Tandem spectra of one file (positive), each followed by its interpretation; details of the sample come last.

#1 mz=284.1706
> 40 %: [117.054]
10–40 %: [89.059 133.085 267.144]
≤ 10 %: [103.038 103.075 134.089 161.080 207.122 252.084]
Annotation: Likely formula C11H22O7 ([M+NH4]+, ion C11H26NO7+). Class: Carboxylic acids and derivatives. Retention 3.0 min.
Peak assignments: 89.059 = C4H9O2+ loss of C7H17NO5 | 103.075 = C5H11O2+ loss of C6H15NO5 | 117.054 = C5H9O3+ loss of C6H17NO4 | 133.085 = C6H13O3+ loss of C5H13NO4 | 207.122 = C9H19O5+ loss of C2H7NO2 | 267.144 = C11H23O7+ loss of NH3

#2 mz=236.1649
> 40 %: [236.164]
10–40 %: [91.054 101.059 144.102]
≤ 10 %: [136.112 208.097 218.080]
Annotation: The ion is C14H22NO2+. Retention 3.1 min.
Peak assignments: 91.054 = C7H7+ loss of C7H15NO2 | 101.059 = C5H9O2+ loss of C9H13N | 144.102 = C7H14NO2+ loss of C7H8 | 236.164 = C14H22NO2+ precursor
Candidates, with the chance of each: benzyl-(4-methoxy-4-oxobutyl)-dimethylazanium, COC(=O)CCC[N+](C)(C)Cc1ccccc1 as [M]+, p=24% | 5-(1-phenylpropan-2-ylamino)pentanoic acid, CC(Cc1ccccc1)NCCCCC(=O)O as [M+H]+, p=5% | something else, p=71%

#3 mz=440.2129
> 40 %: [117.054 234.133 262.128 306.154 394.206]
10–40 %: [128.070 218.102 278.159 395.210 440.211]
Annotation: Likely formula C18H33NO11 ([M+H]+, ion C18H34NO11+). Class: Carboxylic acids and derivatives. Retention 3.2 min.
Peak assignments: 117.054 = C5H9O3+ | 128.070 = C6H10NO2+ | 218.102 = C9H16NO5+ | 234.133 = C10H20NO5+ | 262.128 = C11H20NO6+ loss of C7H14O5 | 278.159 = C12H24NO6+ loss of C6H10O5 | 306.154 = C13H24NO7+ loss of C5H10O4 | 394.206 = C17H32NO9+ loss of CH2O2 | 440.211 = C18H34NO11+ precursor

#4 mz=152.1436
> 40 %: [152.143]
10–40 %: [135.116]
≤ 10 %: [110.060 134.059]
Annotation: The ion is C10H18N+. Retention 3.2 min.
Peak assignments: 135.116 = C10H15+ loss of NH3 | 152.143 = C10H18N+ precursor

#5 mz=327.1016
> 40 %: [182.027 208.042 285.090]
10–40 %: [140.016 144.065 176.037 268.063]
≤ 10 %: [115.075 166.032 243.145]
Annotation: Likely formula C14H18N2O5S ([M+H]+, ion C14H19N2O5S+). Class: Carboxylic acids and derivatives. Retention 3.3 min.
Peak assignments: 115.075 = C6H11O2+ | 140.016 = C6H6NOS+ loss of C8H13NO4 | 144.065 = C6H10NO3+ loss of C8H9NO2S | 166.032 = C8H8NOS+ loss of C6H11NO4 | 176.037 = C6H10NO3S+ loss of C8H9NO2 | 182.027 = C8H8NO2S+ loss of C6H11NO3 | 208.042 = C10H10NO2S+ loss of C4H9NO3 | 268.063 = C12H14NO4S+ loss of C2H5NO | 285.090 = C12H17N2O4S+ loss of C2H2O
Candidates for C14H18N2O5S [M+H]+, with the chance of each: COC(=O)C(CSc1cc(NC(C)=O)ccc1O)NC(C)=O (in silico), p=22% | something else, p=78%

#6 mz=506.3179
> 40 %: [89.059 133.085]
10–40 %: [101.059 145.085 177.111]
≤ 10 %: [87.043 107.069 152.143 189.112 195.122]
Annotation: Likely formula C21H44O12 ([M+NH4]+, ion C21H48NO12+). Retention 3.4 min.
Peak assignments: 87.043 = C4H7O2+ | 89.059 = C4H9O2+ | 101.059 = C5H9O2+ | 107.069 = C4H11O3+ | 133.085 = C6H13O3+ | 145.085 = C7H13O3+ | 152.143 = C10H18N+ | 177.111 = C8H17O4+ | 189.112 = C9H17O4+ | 195.122 = C8H19O5+
Candidates for C21H44O12 [M+NH4]+, with the chance of each: OCCOCCOCCOCCOCCOCC(O)COCCOCCOCCOCCO (in silico), p=6% | OCCOCCOCCOCCOCCOCCOCC(O)COCCOCCOCCO (in silico), p=6% | something else, p=88%

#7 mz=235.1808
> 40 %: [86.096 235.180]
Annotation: Likely formula C14H22N2O ([M+H]+, ion C14H23N2O+). Retention 3.6 min.
Peak assignments: 86.096 = C5H12N+ loss of C9H11NO | 235.180 = C14H23N2O+ precursor

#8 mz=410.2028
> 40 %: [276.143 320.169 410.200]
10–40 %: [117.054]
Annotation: Tentative composition C17H32NO10+. Retention 3.6 min.
Peak assignments: 117.054 = C5H9O3+ | 276.143 = C12H22NO6+ loss of C5H10O4 | 320.169 = C14H26NO7+ loss of C3H6O3 | 410.200 = C17H32NO10+ precursor

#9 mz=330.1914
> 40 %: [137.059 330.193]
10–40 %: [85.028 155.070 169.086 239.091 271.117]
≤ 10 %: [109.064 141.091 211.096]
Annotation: acylcarnitine; CAR 9:2;O2; C16H27NO6; [M+H]+. Only the carbons, unsaturation and extra oxygens of the chain are known. Retention 3.6 min.
Peak assignments: 85.028 = C4H5O2+ | 109.064 = C7H9O+ | 137.059 = C8H9O2+ loss of C8H19NO4 | 141.091 = C8H13O2+ loss of C8H15NO4 | 155.070 = C8H11O3+ loss of C8H17NO3 | 169.086 = C9H13O3+ loss of C7H15NO3 | 211.096 = C11H15O4+ loss of C5H13NO2 | 271.117 = C13H19O6+ loss of C3H9N | 330.193 = C16H28NO6+ precursor

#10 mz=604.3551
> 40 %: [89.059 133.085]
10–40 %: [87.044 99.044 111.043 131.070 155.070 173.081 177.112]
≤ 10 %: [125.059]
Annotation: Likely formula C26H50O14 ([M+NH4]+, ion C26H54NO14+). Retention 3.9 min.
Peak assignments: 87.044 = C4H7O2+ | 89.059 = C4H9O2+ | 99.044 = C5H7O2+ | 111.043 = C6H7O2+ | 125.059 = C7H9O2+ | 131.070 = C6H11O3+ | 133.085 = C6H13O3+ | 155.070 = C8H11O3+ | 173.081 = C8H13O4+ | 177.112 = C8H17O4+

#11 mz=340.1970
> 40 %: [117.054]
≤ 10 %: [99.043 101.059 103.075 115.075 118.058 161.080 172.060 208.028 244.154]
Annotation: Likely formula C14H26O8 ([M+NH4]+, ion C14H30NO8+). Retention 4.0 min.
Peak assignments: 101.059 = C5H9O2+ | 103.075 = C5H11O2+ | 115.075 = C6H11O2+ | 117.054 = C5H9O3+ | 161.080 = C7H13O4+ loss of C7H17NO4 | 244.154 = C12H22NO4+ loss of C2H8O4
Candidates for C14H26O8 [M+NH4]+, with the chance of each: CCOC(=O)CCOCCOCCOCCOCCC(=O)O, p=20% | CCOC(=O)CCOCCOCCOCCOCC(=O)OC, p=13% | something else, p=67%

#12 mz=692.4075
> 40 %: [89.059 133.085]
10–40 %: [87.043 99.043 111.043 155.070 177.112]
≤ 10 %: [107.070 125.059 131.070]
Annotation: Likely formula C30H58O16 ([M+NH4]+, ion C30H62NO16+). Retention 4.2 min.
Peak assignments: 87.043 = C4H7O2+ | 89.059 = C4H9O2+ | 99.043 = C5H7O2+ | 107.070 = C4H11O3+ | 111.043 = C6H7O2+ | 125.059 = C7H9O2+ | 131.070 = C6H11O3+ | 133.085 = C6H13O3+ | 155.070 = C8H11O3+ | 177.112 = C8H17O4+

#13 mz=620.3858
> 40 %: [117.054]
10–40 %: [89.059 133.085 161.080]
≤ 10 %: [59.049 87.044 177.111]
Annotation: Likely formula C27H54O14 ([M+NH4]+, ion C27H58NO14+). Class: Carboxylic acids and derivatives. Retention 4.6 min.
Peak assignments: 59.049 = C3H7O+ | 87.044 = C4H7O2+ | 89.059 = C4H9O2+ | 117.054 = C5H9O3+ | 133.085 = C6H13O3+ | 161.080 = C7H13O4+ | 177.111 = C8H17O4+
Candidates for C27H54O14 [M+NH4]+, with the chance of each: CCOCCOCCOCCOCCOCCOCCOCCOCCOCCOCCOCCOCC(=O)OC, p=42% | something else, p=58%

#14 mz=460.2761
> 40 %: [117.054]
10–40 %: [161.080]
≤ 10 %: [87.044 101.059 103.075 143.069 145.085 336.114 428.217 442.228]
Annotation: Likely formula C19H38O11 ([M+NH4]+, ion C19H42NO11+). Class: Carboxylic acids and derivatives. Retention 4.9 min.
Peak assignments: 87.044 = C4H7O2+ | 101.059 = C5H9O2+ | 103.075 = C5H11O2+ | 117.054 = C5H9O3+ | 143.069 = C7H11O3+ | 161.080 = C7H13O4+
Candidates for C19H38O11 [M+NH4]+, with the chance of each: COC(=O)COCCOCCOCCOCCOCCOCCOCCOCCO, p=16% | O=C(O)CCOCCOCCOCCOCCOCCOCCOCCOCCO, p=6% | something else, p=78%

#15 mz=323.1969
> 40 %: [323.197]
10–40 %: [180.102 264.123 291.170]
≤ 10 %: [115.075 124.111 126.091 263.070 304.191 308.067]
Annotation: Likely formula C17H26N2O4 ([M+H]+, ion C17H27N2O4+). Retention 5.2 min.
Peak assignments: 115.075 = C6H11O2+ | 124.111 = C8H14N+ loss of C9H13NO4 | 126.091 = C7H12NO+ loss of C10H15NO3 | 180.102 = C10H14NO2+ loss of C7H13NO2 | 264.123 = C14H18NO4+ loss of C3H9N | 291.170 = C16H23N2O3+ loss of CH4O | 323.197 = C17H27N2O4+ precursor
Candidates for C17H26N2O4 [M+H]+, with the chance of each: COc1ccc(OC)c(C(O)CNC(=O)C2CCCC(N)C2)c1, p=5% | COc1ccc(OC)c(C(O)CNC(=O)C2CCCC2CN)c1, p=5% | COc1cc(OC)cc(C(O)CNC(=O)C2CCCC(N)C2)c1, p=3% | something else, p=87%

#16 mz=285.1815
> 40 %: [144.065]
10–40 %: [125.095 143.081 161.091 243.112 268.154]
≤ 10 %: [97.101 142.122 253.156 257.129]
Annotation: Likely formula C14H24N2O4 ([M+H]+, ion C14H25N2O4+). Class: Carboxylic acids and derivatives. Retention 5.4 min.
Peak assignments: 97.101 = C7H13+ loss of C7H12N2O4 | 125.095 = C8H13O+ loss of C6H12N2O3 | 142.122 = C8H16NO+ loss of C6H9NO3 | 143.081 = C6H11N2O2+ loss of C8H14O2 | 144.065 = C6H10NO3+ loss of C8H15NO | 161.091 = C6H13N2O3+ loss of C8H12O | 268.154 = C14H22NO4+ loss of NH3
Candidates for C14H24N2O4 [M+H]+, with the chance of each: CCCCCC=CC(=O)NC(CCC(N)=O)C(=O)OC (in silico), p=15% | CCCCCC=CC(=O)NC(CCCC(N)=O)C(=O)O (in silico), p=4% | something else, p=81%

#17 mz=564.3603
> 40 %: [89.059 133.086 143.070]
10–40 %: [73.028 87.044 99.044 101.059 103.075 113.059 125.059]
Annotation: Likely formula C24H50O13 ([M+NH4]+, ion C24H54NO13+). Retention 5.4 min.
Peak assignments: 73.028 = C3H5O2+ | 87.044 = C4H7O2+ | 89.059 = C4H9O2+ | 99.044 = C5H7O2+ | 101.059 = C5H9O2+ | 103.075 = C5H11O2+ | 113.059 = C6H9O2+ | 125.059 = C7H9O2+ | 133.086 = C6H13O3+ | 143.070 = C7H11O3+
Candidates for C24H50O13 [M+NH4]+, with the chance of each: dodecaethylene glycol, OCCOCCOCCOCCOCCOCCOCCOCCOCCOCCOCCOCCO, p=20% | something else, p=80%

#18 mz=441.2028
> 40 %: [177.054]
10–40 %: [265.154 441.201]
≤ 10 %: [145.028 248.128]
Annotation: [M+H]+ of C24H28N2O6: Diferuloyl putrescine, COc1cc(C=CC(=O)NCCCCNC(=O)C=Cc2ccc(O)c(OC)c2)ccc1O. Class: Cinnamic acids and derivatives. Retention 5.4 min.
Peak assignments: 145.028 = C9H5O2+ | 177.054 = C10H9O3+ feruloyl acylium | 265.154 = C14H21N2O3+ (piece *NCCCCNC(=O)C=Cc1ccc(O)c(OC)c1) | 441.201 = C24H29N2O6+ precursor
Candidates for C24H28N2O6 [M+H]+, with the chance of each: Diferuloyl putrescine, COc1cc(C=CC(=O)NCCCCNC(=O)C=Cc2ccc(O)c(OC)c2)ccc1O, p=94% | something else, p=6%

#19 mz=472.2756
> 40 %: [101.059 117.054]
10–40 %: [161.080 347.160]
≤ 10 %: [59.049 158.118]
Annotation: Likely formula C20H38O11 ([M+NH4]+, ion C20H42NO11+). Retention 5.5 min.
Peak assignments: 101.059 = C5H9O2+ | 117.054 = C5H9O3+ | 161.080 = C7H13O4+
Candidates for C20H38O11 [M+NH4]+, with the chance of each: CCOC(=O)CCOCCOCCOCCOCCOCCOCCOCC(=O)OC, p=12% | COC(=O)COCCOCCOCCOCCOCCOCCOCCOCC(C)=O (in silico), p=5% | COC(=O)CCCOCCOCCOCCOCCOCCOCCOCC(=O)OC (in silico), p=3% | something else, p=80%

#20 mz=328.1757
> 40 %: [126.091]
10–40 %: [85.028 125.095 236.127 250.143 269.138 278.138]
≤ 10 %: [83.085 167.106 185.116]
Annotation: The ion is C16H26NO6+. Retention 5.6 min.
Peak assignments: 83.085 = C6H11+ | 85.028 = C4H5O2+ | 125.095 = C8H13O+ | 126.091 = C7H12NO+ | 167.106 = C10H15O2+ loss of C6H11NO4 | 185.116 = C10H17O3+ loss of C6H9NO3 | 236.127 = C13H18NO3+ loss of C3H8O3 | 250.143 = C14H20NO3+ loss of C2H6O3 | 269.138 = C14H21O5+ loss of C2H5NO | 278.138 = C15H20NO4+ loss of CH6O2

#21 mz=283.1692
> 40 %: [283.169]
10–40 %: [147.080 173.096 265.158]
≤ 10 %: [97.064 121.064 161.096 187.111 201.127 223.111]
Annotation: The ion is C19H23O2+. Class: Steroids and steroid derivatives. Retention 5.7 min.
Peak assignments: 97.064 = C6H9O+ loss of C13H14O | 121.064 = C8H9O+ loss of C11H14O | 147.080 = C10H11O+ loss of C9H12O | 161.096 = C11H13O+ loss of C8H10O | 173.096 = C12H13O+ loss of C7H10O | 187.111 = C13H15O+ loss of C6H8O | 201.127 = C14H17O+ loss of C5H6O | 223.111 = C16H15O+ loss of C3H8O | 265.158 = C19H21O+ loss of H2O | 283.169 = C19H23O2+ precursor
Candidates for C19H22O2 [M+H]+, with the chance of each: CC12C=CC(=O)C=C1CCC1=C2CCC2(C)C(=O)CCC12, p=30% | something else, p=70%

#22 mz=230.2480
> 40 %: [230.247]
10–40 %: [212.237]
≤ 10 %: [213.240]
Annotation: Likely formula C14H31NO ([M+H]+, ion C14H32NO+). Retention 5.8 min.
Peak assignments: 212.237 = C14H30N+ loss of H2O | 230.247 = C14H32NO+ precursor

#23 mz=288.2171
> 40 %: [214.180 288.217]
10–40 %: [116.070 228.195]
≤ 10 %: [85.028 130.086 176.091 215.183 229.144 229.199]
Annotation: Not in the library, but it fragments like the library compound (CCCCCCCCCNC(CC(=O)O)C(=O)O) offset by +28.0313 = +C2H4. Likely C15H29NO4, observed as [M+H]+. The scaffold is a hypothesis. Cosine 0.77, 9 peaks. Retention 5.8 min.
Peak assignments: 116.070 = C5H10NO2+ loss of C10H20O2 | 130.086 = C6H12NO2+ loss of C9H18O2 | 214.180 = C12H24NO2+ loss of C3H6O2 | 228.195 = C13H26NO2+ loss of C2H4O2 | 288.217 = C15H30NO4+ precursor

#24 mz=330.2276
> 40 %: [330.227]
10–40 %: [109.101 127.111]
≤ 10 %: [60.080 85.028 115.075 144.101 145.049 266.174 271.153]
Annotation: The ion is C17H32NO5+. Retention 5.8 min.
Peak assignments: 60.080 = C3H10N+ | 85.028 = C4H5O2+ | 109.101 = C8H13+ | 115.075 = C6H11O2+ | 127.111 = C8H15O+ | 144.101 = C7H14NO2+ loss of C10H18O3 | 145.049 = C6H9O4+ loss of C11H23NO | 266.174 = C15H24NO3+ loss of C2H8O2 | 271.153 = C14H23O5+ loss of C3H9N | 330.227 = C17H32NO5+ precursor

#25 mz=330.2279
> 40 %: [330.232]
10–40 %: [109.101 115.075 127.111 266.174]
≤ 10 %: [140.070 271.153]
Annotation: Unknown. Retention 5.8 min.

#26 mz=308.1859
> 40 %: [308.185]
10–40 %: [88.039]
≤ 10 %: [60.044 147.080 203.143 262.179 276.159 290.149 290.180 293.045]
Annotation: Likely formula C17H25NO4 ([M+H]+, ion C17H26NO4+). Retention 5.8 min.
Peak assignments: 60.044 = C2H6NO+ | 88.039 = C3H6NO2+ | 147.080 = C10H11O+ loss of C7H15NO3 | 203.143 = C14H19O+ loss of C3H7NO3 | 262.179 = C16H24NO2+ loss of CH2O2 | 276.159 = C16H22NO3+ loss of CH4O | 290.149 = C17H22O4+• | 308.185 = C17H26NO4+ precursor
Candidates for C17H25NO4 [M+H]+, with the chance of each: C=C1CCCC2(C)CC3OC(=O)C(CNCC(=O)O)C3CC12 (in silico), p=18% | something else, p=82%

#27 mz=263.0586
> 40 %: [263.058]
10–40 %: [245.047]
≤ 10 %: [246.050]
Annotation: [M+H]+ of C13H11ClN2O2: Clonixin, Cc1c(Cl)cccc1Nc1ncccc1C(=O)O. Retention 5.9 min.
Peak assignments: 245.047 = C13H10ClN2O+ loss of H2O | 263.058 = C13H12ClN2O2+ precursor
Candidates for C13H11ClN2O2 [M+H]+, with the chance of each: Clonixin, Cc1c(Cl)cccc1Nc1ncccc1C(=O)O, p=94% | something else, p=6%

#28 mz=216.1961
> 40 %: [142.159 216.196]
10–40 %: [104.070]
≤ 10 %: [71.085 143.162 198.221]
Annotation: The ion is C12H26NO2+. Retention 5.9 min.
Peak assignments: 71.085 = C5H11+ loss of C7H15NO2 | 104.070 = C4H10NO2+ loss of C8H16 | 142.159 = C9H20N+ loss of C3H6O2 | 216.196 = C12H26NO2+ precursor

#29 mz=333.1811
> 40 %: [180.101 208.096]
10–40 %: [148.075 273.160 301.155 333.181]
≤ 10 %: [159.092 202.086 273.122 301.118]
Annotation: Likely formula C18H24N2O4 ([M+H]+, ion C18H25N2O4+). Retention 6.0 min.
Peak assignments: 148.075 = C9H10NO+ loss of C9H15NO3 | 159.092 = C10H11N2+ loss of C8H14O4 | 180.101 = C10H14NO2+ loss of C8H11NO2 | 202.086 = C12H12NO2+ loss of C6H13NO2 | 208.096 = C11H14NO3+ loss of C7H11NO | 273.122 = C15H17N2O3+ loss of C3H8O | 273.160 = C16H21N2O2+ loss of C2H4O2 | 333.181 = C18H25N2O4+ precursor

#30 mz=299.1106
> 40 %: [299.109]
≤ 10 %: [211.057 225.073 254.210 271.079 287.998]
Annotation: [M+Na]+ of C12H20O7: Triethyl citrate, CCOC(=O)CC(O)(CC(=O)OCC)C(=O)OCC. Class: Carboxylic acids and derivatives. Retention 6.0 min.
Peak assignments: 211.057 = C8H12NaO5+ loss of C4H8O2 | 225.073 = C9H14NaO5+ loss of C3H6O2 | 271.079 = C10H16NaO7+ loss of C2H4 | 299.109 = C12H20NaO7+ precursor
Candidates for C12H20O7 [M+Na]+, with the chance of each: Triethyl citrate, CCOC(=O)CC(O)(CC(=O)OCC)C(=O)OCC, p=93% | something else, p=7%

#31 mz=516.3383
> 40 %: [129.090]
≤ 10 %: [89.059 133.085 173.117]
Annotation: Likely formula C23H46O11 ([M+NH4]+, ion C23H50NO11+). Retention 6.1 min.
Peak assignments: 89.059 = C4H9O2+ | 129.090 = C7H13O2+ | 133.085 = C6H13O3+

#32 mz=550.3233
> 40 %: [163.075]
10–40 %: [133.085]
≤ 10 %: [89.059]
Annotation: Likely formula C26H44O11 ([M+NH4]+, ion C26H48NO11+). Class: Benzene and substituted derivatives. Retention 6.3 min.
Peak assignments: 89.059 = C4H9O2+ | 133.085 = C6H13O3+ | 163.075 = C10H11O2+
Candidates for C26H44O11 [M+NH4]+, with the chance of each: O=C(Cc1ccccc1)OCCOCCOCCOCCOCCOCCOCCOCCOCCO (in silico), p=21% | something else, p=79%

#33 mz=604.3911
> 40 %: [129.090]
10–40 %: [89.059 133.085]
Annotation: Likely formula C27H54O13 ([M+NH4]+, ion C27H58NO13+). Retention 6.3 min.
Peak assignments: 89.059 = C4H9O2+ | 129.090 = C7H13O2+ | 133.085 = C6H13O3+
Candidates for C27H54O13 [M+NH4]+, with the chance of each: CCC(C)C(=O)OCCOCCOCCOCCOCCOCCOCCOCCOCCOCCOCCO, p=23% | CC(C)CC(=O)OCCOCCOCCOCCOCCOCCOCCOCCOCCOCCOCCO (in silico), p=6% | CCCCC(=O)OCCOCCOCCOCCOCCOCCOCCOCCOCCOCCOCCO (in silico), p=5% | something else, p=66%

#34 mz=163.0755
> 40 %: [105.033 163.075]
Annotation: Likely formula C10H10O2 ([M+H]+, ion C10H11O2+). Retention 6.6 min.
Peak assignments: 105.033 = C7H5O+ loss of C3H6O | 163.075 = C10H11O2+ precursor
Candidates for C10H10O2 [M+H]+, with the chance of each: Allyl benzoate, C=CCOC(=O)c1ccccc1, p=34% | 1-hexa-1,3,5-triynoxybutan-2-ol, C#CC#CC#COCC(O)CC, p=15% | Benzoylacetone, CC(=O)CC(=O)c1ccccc1, p=15% | something else, p=36%

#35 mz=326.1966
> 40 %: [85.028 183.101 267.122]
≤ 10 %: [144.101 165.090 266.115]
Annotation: [M+H]+ of CAR 10:3;O, C17H27NO5 (rule-based lipid annotation). The places of the oxygens and of any double bond are not determined. Retention 6.7 min.
Peak assignments: 85.028 = C4H5O2+ | 144.101 = C7H14NO2+ loss of C10H14O3 | 165.090 = C10H13O2+ loss of C7H15NO3 | 183.101 = C10H15O3+ loss of C7H13NO2 | 267.122 = C14H19O5+ loss of C3H9N

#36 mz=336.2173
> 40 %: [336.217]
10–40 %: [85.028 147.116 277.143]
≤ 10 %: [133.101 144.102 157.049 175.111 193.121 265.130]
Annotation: The ion is C19H30NO4+. Retention 6.7 min.
Peak assignments: 85.028 = C4H5O2+ | 133.101 = C10H13+ | 144.102 = C7H14NO2+ loss of C12H16O2 | 147.116 = C11H15+ loss of C8H15NO4 | 157.049 = C7H9O4+ loss of C12H21N | 175.111 = C12H15O+ loss of C7H15NO3 | 193.121 = C12H17O2+ loss of C7H13NO2 | 277.143 = C16H21O4+ loss of C3H9N | 336.217 = C19H30NO4+ precursor

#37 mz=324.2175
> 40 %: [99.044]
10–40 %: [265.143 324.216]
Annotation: The ion is C18H30NO4+. Retention 6.9 min.
Peak assignments: 99.044 = C5H7O2+ | 265.143 = C15H21O4+ loss of C3H9N | 324.216 = C18H30NO4+ precursor

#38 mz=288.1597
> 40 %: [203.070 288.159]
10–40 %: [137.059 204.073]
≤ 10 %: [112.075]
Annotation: The ion is C17H22NO3+. Retention 7.0 min.
Peak assignments: 112.075 = C6H10NO+ loss of C11H12O2 | 137.059 = C8H9O2+ loss of C9H13NO | 203.070 = C12H11O3+ loss of C5H11N | 288.159 = C17H22NO3+ precursor

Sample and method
Source given for the study: environmental samples
MS platform: LTQ Orbitrap Elite
Extract: PPL solid-phase extraction
Site: Tijuana River
Material: seawater or river water
Method: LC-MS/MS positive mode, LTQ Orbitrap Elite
Latitude and longitude as deposited: 32.55 N, 117.08 W
Setting: river water (Tijuana River)
Title: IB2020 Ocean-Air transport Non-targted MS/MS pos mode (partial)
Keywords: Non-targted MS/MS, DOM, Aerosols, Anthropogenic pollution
